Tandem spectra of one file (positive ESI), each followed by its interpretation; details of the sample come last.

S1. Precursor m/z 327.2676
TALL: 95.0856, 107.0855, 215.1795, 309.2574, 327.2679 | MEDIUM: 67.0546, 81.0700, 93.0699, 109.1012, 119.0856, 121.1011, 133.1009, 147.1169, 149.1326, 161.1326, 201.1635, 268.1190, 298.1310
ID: Composition C23H35O+; not identified further. Class: Steroids and steroid derivatives. Retention time: 4.5 min.
Fragment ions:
  67.0546: C5H7+
  81.0700: C6H9+
  93.0699: C7H9+
  95.0856: C7H11+
  107.0855: C8H11+
  109.1012: C8H13+
  119.0856: C9H11+
  149.1326: C11H17+
  161.1326: C12H17+
  201.1635: C15H21+
  215.1795: C16H23+
  309.2574: C23H33+
  327.2679: C23H35O+ precursor

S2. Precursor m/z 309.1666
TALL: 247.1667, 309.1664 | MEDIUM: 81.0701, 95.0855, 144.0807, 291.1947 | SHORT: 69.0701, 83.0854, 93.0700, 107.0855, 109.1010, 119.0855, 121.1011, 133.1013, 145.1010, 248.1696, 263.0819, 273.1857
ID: C15H26NaO5+; most likely C15H26O5 as [M+Na]+. No structure assigned. Retention time: 3.6 min.
Fragment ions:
  69.0701: C5H9+
  81.0701: C6H9+
  83.0854: C6H11+
  93.0700: C7H9+
  95.0855: C7H11+
  107.0855: C8H11+
  109.1010: C8H13+
  119.0855: C9H11+
  247.1667: C14H24NaO2+
  309.1664: C15H26NaO5+ precursor

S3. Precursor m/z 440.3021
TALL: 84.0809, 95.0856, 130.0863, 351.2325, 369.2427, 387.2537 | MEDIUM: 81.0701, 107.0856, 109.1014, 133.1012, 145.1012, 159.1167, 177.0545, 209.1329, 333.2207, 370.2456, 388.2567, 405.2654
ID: Composition C24H42NO6+; not identified further. Class: Steroids and steroid derivatives. Retention time: 3.4 min.
Fragment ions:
  81.0701: C6H9+
  95.0856: C7H11+
  107.0856: C8H11+
  109.1014: C8H13+
  159.1167: C12H15+
  177.0545: C10H9O3+
  209.1329: C16H17+
  351.2325: C24H31O2+
  369.2427: C24H33O3+
  387.2537: C24H35O4+
  405.2654: C24H37O5+

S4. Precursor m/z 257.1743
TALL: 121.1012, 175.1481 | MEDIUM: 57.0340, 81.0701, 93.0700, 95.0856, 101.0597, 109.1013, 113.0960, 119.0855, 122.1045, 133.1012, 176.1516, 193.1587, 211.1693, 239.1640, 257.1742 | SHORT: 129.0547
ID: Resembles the [M+H]+ spectrum of Dodecanedioic acid (O=C(O)CCCCCCCCCCC(=O)O, m/z 231.1591); the precursor differs by +C2H2. (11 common, 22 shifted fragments) Ion C14H25O4+, neutral C14H24O4. The link is tentative. Retention time: 3.7 min.
Fragment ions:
  57.0340: C3H5O+
  81.0701: C6H9+
  93.0700: C7H9+
  95.0856: C7H11+
  101.0597: C5H9O2+
  109.1013: C8H13+
  119.0855: C9H11+
  175.1481: C13H19+
  193.1587: C13H21O+
  211.1693: C13H23O2+
  239.1640: C14H23O3+
  257.1742: C14H25O4+ precursor

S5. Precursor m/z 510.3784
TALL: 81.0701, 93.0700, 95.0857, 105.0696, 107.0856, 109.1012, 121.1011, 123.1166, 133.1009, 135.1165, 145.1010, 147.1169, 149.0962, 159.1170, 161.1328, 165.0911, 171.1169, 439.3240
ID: C29H52NO6+; most likely C29H48O6 as [M+NH4]+. No structure assigned. Retention time: 4.1 min.
Fragment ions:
  81.0701: C6H9+
  93.0700: C7H9+
  95.0857: C7H11+
  105.0696: C8H9+
  107.0856: C8H11+
  109.1012: C8H13+
  123.1166: C9H15+
  135.1165: C10H15+
  149.0962: C10H13O+
  159.1170: C12H15+
  161.1328: C12H17+
  165.0911: C10H13O2+
  171.1169: C13H15+

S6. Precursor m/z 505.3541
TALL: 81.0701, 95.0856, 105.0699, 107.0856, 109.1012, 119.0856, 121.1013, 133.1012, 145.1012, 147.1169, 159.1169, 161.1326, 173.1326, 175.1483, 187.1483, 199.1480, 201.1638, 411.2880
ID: C30H49O6+; most likely C30H48O6 as [M+H]+. No structure assigned. Class: Prenol lipids. Retention time: 4.3 min.
Chance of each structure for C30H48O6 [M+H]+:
  Myrianthic acid, CC1CCC2(C(=O)O)CCC3(C)C(=CCC4C5(C)CC(O)C(O)C(C)(CO)C5CCC43C)C2C1(C)O 12%
  1,2,3,19-Tetrahydroxyurs-12-en-28-oic acid, CC1CCC2(C(=O)O)CCC3(C)C(=CCC4C5(C)C(O)C(O)C(O)C(C)(C)C5CCC43C)C2C1(C)O 3%
  something else 85%
Fragment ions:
  81.0701: C6H9+
  95.0856: C7H11+
  105.0699: C8H9+
  107.0856: C8H11+
  109.1012: C8H13+
  119.0856: C9H11+
  159.1169: C12H15+
  161.1326: C12H17+
  173.1326: C13H17+
  175.1483: C13H19+
  187.1483: C14H19+
  199.1480: C15H19+
  201.1638: C15H21+
  411.2880: C27H39O3+

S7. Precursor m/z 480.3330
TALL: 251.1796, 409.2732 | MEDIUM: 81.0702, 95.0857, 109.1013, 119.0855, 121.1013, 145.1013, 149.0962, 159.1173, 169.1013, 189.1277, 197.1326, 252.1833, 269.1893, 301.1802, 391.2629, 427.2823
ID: C27H46NO6+; most likely C27H42O6 as [M+NH4]+. No structure assigned. Retention time: 4.3 min.
Fragment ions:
  81.0702: C6H9+
  95.0857: C7H11+
  109.1013: C8H13+
  119.0855: C9H11+
  149.0962: C10H13O+
  159.1173: C12H15+
  169.1013: C13H13+
  189.1277: C13H17O+
  197.1326: C15H17+
  251.1796: C19H23+
  391.2629: C27H35O2+
  409.2732: C27H37O3+
  427.2823: C27H39O4+

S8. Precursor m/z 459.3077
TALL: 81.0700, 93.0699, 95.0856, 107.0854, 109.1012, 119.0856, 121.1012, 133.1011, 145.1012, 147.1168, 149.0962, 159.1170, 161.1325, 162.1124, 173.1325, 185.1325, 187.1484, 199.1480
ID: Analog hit: ilexgeninA | CC1CCC2(C(=O)O)CCC3(C)C(=CCC4C5(C)CCC(O)C(C)(C(=O)O)C5CCC43C)C2C1(C)O | [M+H]+ | delta -44.0262 | -C2H4O. 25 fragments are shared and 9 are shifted. That gives C28H42O5 ([M+H]+). The formula is firmer than the structure. Retention time: 4.1 min.
Fragment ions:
  81.0700: C6H9+
  93.0699: C7H9+
  95.0856: C7H11+
  107.0854: C8H11+
  109.1012: C8H13+
  119.0856: C9H11+
  159.1170: C12H15+
  161.1325: C12H17+
  173.1325: C13H17+
  185.1325: C14H17+
  187.1484: C14H19+
  199.1480: C15H19+

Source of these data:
Organism: Mus musculus
Instrument: Q Exactive
Study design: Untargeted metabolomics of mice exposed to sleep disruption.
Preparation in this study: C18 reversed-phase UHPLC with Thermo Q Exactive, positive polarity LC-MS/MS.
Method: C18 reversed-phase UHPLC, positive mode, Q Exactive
Treatment: sleep disruption (group not specified)
Strain: C57BL/6N
Project: ONR MouseStudy
